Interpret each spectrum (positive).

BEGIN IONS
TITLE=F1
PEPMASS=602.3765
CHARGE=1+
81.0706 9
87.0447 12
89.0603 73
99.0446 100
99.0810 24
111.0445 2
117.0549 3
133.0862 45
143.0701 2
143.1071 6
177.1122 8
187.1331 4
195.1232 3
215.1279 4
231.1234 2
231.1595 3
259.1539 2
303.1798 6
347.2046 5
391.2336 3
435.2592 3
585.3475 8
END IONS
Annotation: Fragment formulas: 133.0862 C6H13O3+, 99.0446 C5H7O2+, 89.0603 C4H9O2+. C27H56NO13+; most likely C27H52O13 as [M+NH4]+. No structure assigned. Retention 243 s.

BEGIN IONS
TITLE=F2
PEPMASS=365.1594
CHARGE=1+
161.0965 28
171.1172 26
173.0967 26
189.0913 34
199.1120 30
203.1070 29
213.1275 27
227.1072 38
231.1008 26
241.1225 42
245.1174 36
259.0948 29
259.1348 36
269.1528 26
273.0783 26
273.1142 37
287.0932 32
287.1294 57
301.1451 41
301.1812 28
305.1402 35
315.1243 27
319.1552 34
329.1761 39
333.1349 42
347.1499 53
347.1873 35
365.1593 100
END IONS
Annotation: Main product ions: 347.1499 C19H23O6+, 287.1294 C17H19O4+. The ion is C19H25O7+. Retention 244 s.

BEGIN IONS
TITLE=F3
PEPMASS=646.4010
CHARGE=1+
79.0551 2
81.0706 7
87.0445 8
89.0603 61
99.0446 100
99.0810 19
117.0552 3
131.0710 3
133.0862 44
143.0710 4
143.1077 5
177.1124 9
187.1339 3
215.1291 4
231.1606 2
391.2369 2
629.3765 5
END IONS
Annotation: C29H60NO14+; most likely C29H56O14 as [M+NH4]+. No structure assigned. Retention 245 s.
Chance of each structure for C29H56O14 [M+NH4]+: C#CCOCCOCCOCCOCCOCCOCCOCCOCCOCCOCCOCCOCCOCCO (0.21); none of these (0.79)

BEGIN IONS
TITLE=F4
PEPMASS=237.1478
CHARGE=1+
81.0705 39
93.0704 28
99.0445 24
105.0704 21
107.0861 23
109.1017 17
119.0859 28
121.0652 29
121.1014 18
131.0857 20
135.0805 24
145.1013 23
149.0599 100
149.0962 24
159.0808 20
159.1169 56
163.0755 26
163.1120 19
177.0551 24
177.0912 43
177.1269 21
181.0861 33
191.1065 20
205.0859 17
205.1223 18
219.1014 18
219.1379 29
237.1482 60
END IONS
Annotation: Fragments: 177.0912 C11H13O2+, 159.1169 C12H15+, 149.0599 C9H9O2+, 81.0705 C6H9+. The ion is C14H21O3+. Retention 245 s.

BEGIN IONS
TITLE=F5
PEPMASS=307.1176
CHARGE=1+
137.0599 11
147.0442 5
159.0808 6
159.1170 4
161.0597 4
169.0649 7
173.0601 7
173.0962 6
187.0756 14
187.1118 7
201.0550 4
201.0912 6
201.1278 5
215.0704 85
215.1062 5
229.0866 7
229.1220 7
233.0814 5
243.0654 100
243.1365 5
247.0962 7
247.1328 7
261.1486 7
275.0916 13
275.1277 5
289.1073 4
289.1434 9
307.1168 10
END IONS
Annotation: Main product ions: 243.0654 C14H11O4+, 215.0704 C13H11O3+, 187.0756 C12H11O2+. The ion is C16H19O6+. Retention 247 s.

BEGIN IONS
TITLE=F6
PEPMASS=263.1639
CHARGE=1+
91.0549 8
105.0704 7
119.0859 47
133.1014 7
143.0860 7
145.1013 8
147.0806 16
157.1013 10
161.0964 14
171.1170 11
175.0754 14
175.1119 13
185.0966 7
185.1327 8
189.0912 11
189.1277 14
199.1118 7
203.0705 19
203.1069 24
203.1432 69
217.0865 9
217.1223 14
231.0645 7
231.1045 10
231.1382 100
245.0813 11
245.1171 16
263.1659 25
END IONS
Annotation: Main product ions: 231.1382 C15H19O2+, 203.1432 C14H19O+, 203.1069 C13H15O2+, 189.1277 C13H17O+, 147.0806 C10H11O+, 119.0859 C9H11+. The ion is C16H23O3+. Retention 247 s.

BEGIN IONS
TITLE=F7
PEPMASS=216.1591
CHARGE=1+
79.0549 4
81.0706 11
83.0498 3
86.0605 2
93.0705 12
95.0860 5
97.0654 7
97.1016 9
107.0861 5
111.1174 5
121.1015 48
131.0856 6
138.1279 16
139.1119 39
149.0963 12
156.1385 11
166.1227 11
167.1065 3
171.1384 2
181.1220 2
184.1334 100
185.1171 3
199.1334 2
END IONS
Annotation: Fragments: 184.1334 C10H18NO2+, 121.1015 C9H13+. C11H22NO3+; most likely C11H21NO3 as [M+H]+. No structure assigned. Retention 247 s.

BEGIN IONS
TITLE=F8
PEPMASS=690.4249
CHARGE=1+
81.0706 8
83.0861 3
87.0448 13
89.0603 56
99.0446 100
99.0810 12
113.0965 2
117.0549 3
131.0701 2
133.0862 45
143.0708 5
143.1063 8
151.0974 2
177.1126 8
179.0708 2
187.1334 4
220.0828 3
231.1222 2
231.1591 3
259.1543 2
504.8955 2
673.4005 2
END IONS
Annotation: Assigned ions: 99.0446 C5H7O2+, 89.0603 C4H9O2+. C31H64NO15+; most likely C31H60O15 as [M+NH4]+. No structure assigned. Class: Organooxygen compounds. Retention 247 s.
Chance of each structure for C31H60O15 [M+NH4]+: C#CCOCCOCCOCCOCCOCCOCCOCCOCCOCCOCCOCCOCCOCCOCCO (0.19); C=CC(=O)OCCOCCOCCOCCOCCOCCOCCOCCOCCOCCOCCOCCOCCOCC (0.06); none of these (0.75)

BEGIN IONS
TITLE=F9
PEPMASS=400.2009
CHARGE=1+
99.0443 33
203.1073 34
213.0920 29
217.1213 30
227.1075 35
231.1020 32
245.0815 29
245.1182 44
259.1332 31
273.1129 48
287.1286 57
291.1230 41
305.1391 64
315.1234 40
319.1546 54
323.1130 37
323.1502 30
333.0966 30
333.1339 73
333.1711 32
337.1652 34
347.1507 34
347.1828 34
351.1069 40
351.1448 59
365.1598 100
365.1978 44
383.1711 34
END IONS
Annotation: Unknown. Retention 248 s.

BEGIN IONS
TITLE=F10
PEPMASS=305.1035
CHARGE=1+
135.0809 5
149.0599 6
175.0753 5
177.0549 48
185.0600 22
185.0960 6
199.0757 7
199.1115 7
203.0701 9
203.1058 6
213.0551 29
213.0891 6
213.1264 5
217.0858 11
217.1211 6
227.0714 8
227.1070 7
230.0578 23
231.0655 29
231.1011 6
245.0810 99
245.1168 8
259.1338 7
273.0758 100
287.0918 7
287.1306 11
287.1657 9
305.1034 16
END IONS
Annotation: Peaks explained: 273.0758 C15H13O5+, 245.0810 C14H13O4+, 213.0551 C13H9O3+, 177.0549 C10H9O3+. The ion is C16H17O6+. Retention 248 s.

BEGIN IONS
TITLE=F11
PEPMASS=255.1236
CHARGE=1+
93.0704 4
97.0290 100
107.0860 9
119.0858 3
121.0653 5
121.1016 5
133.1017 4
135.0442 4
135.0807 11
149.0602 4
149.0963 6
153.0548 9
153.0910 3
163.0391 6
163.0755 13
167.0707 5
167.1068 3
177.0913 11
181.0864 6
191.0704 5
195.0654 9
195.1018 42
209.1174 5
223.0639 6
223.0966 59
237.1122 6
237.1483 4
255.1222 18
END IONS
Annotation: Assigned ions: 223.0966 C12H15O4+, 195.1018 C11H15O3+, 97.0290 C5H5O2+. The ion is C13H19O5+. Retention 248 s.

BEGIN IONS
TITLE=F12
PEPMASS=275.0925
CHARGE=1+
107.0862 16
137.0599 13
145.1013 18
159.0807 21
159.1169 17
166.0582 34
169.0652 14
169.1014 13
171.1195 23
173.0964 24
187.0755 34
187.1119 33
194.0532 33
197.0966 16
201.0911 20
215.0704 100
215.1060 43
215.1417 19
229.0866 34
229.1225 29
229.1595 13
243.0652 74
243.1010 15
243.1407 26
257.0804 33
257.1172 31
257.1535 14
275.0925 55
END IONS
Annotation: Main product ions: 243.0652 C14H11O4+, 215.0704 C13H11O3+. The ion is C15H15O5+. Retention 248 s.

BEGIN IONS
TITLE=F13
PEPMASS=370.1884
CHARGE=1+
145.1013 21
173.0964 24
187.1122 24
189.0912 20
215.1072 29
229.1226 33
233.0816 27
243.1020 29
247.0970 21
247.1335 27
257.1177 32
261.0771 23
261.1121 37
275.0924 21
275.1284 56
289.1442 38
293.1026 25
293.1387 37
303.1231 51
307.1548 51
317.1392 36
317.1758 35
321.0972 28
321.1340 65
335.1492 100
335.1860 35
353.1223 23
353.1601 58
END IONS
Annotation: Fragments: 335.1492 C18H23O6+, 321.1340 C17H21O6+. C18H28NO7+; most likely C18H24O7 as [M+NH4]+. No structure assigned. Retention 249 s.

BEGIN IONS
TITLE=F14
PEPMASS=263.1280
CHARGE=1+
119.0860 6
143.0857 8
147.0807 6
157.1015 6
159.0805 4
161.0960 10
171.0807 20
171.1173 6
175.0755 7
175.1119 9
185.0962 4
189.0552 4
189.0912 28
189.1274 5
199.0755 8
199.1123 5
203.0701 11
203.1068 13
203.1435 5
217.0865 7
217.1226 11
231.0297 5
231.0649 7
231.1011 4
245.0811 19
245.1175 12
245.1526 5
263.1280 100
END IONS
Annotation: Peaks explained: 245.1175 C15H17O3+, 217.1226 C14H17O2+, 203.1068 C13H15O2+, 203.0701 C12H11O3+, 189.0912 C12H13O2+, 171.0807 C12H11O+. The ion is C15H19O4+. Retention 249 s.

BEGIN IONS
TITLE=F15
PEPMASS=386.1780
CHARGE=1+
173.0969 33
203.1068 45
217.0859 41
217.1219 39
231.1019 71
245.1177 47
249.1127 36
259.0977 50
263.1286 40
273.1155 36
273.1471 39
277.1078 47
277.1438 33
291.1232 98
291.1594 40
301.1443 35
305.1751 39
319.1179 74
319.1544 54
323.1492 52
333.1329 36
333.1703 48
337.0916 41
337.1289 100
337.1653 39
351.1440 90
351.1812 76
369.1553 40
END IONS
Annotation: C18H28NO8+; most likely C18H24O8 as [M+NH4]+. No structure assigned. Retention 250 s.

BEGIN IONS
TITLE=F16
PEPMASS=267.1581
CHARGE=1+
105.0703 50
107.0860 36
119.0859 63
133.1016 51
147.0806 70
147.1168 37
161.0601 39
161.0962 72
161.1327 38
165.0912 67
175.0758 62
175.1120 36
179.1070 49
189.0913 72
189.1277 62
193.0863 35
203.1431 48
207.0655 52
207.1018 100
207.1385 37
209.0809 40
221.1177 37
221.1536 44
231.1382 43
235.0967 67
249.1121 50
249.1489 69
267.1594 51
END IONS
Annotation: Assigned ions: 249.1489 C15H21O3+, 207.1018 C12H15O3+, 189.0913 C12H13O2+, 165.0912 C10H13O2+, 161.0962 C11H13O+, 147.0806 C10H11O+. The ion is C15H23O4+. Retention 250 s.

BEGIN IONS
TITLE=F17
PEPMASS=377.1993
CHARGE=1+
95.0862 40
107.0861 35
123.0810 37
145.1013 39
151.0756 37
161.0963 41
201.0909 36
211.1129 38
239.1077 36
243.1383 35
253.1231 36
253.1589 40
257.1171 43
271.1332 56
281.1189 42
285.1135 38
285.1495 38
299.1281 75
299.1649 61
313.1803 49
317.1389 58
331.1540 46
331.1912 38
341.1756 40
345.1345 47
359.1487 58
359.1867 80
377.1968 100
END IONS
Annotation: Fragment formulas: 359.1867 C21H27O5+, 317.1389 C18H21O5+, 313.1803 C20H25O3+, 299.1649 C19H23O3+, 299.1281 C18H19O4+, 271.1332 C17H19O3+. The ion is C21H29O6+. Class: Prenol lipids. Retention 252 s.

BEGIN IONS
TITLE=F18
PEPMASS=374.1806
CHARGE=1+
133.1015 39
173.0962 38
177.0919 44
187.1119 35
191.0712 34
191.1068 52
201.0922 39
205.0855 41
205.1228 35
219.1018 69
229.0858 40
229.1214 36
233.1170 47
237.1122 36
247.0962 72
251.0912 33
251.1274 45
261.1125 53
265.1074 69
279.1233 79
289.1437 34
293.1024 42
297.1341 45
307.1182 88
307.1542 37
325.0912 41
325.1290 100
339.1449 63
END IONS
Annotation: Main product ions: 325.1290 C16H21O7+, 307.1182 C16H19O6+. C17H28NO8+; most likely C17H24O8 as [M+NH4]+. No structure assigned. Retention 252 s.

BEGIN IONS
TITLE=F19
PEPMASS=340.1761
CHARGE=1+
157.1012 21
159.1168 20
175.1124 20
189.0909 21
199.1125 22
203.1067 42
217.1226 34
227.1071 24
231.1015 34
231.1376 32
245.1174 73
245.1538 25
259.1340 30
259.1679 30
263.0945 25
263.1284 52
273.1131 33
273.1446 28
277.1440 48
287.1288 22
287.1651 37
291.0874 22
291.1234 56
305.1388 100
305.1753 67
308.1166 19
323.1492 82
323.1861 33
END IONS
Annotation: The ion is C17H26NO6+. This ion alone may not settle the call. Retention 252 s.

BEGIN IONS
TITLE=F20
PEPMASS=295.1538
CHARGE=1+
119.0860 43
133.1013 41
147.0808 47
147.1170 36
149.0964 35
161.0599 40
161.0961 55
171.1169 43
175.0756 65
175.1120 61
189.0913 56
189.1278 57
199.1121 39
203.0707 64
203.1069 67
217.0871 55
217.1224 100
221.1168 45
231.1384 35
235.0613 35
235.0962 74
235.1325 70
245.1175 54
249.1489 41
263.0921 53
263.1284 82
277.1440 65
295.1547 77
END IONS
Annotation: Assigned ions: 263.1284 C15H19O4+, 235.1325 C14H19O3+, 235.0962 C13H15O4+, 217.1224 C14H17O2+. The ion is C16H23O5+. Retention 252 s.

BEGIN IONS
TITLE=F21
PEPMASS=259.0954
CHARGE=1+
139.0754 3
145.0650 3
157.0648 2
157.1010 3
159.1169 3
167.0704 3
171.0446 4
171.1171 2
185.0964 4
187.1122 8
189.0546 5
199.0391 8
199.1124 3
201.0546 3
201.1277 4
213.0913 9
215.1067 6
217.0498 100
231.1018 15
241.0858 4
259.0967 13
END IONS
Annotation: Assigned ions: 231.1018 C14H15O3+, 217.0498 C12H9O4+. The ion is C15H15O4+. Retention 255 s.

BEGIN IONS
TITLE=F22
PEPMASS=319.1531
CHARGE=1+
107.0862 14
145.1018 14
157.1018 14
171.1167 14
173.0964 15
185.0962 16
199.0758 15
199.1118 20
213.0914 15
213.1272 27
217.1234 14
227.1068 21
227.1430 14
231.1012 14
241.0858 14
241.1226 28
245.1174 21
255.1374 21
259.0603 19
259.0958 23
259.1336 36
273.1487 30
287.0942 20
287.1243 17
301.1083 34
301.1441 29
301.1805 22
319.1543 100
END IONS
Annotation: Fragment formulas: 301.1441 C18H21O4+, 273.1487 C17H21O3+, 259.1336 C16H19O3+. The ion is C18H23O5+. Retention 255 s.

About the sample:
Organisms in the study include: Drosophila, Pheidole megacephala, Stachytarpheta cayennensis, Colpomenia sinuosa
Acquired on: Q Exactive
Sample: latitude and longitude as deposited: 21.62 N, 158.02 W; method: C18 reverse phase, positive mode, Q Exactive; extract: methanol (100%); material: seawater dissolved organic matter
Dataset: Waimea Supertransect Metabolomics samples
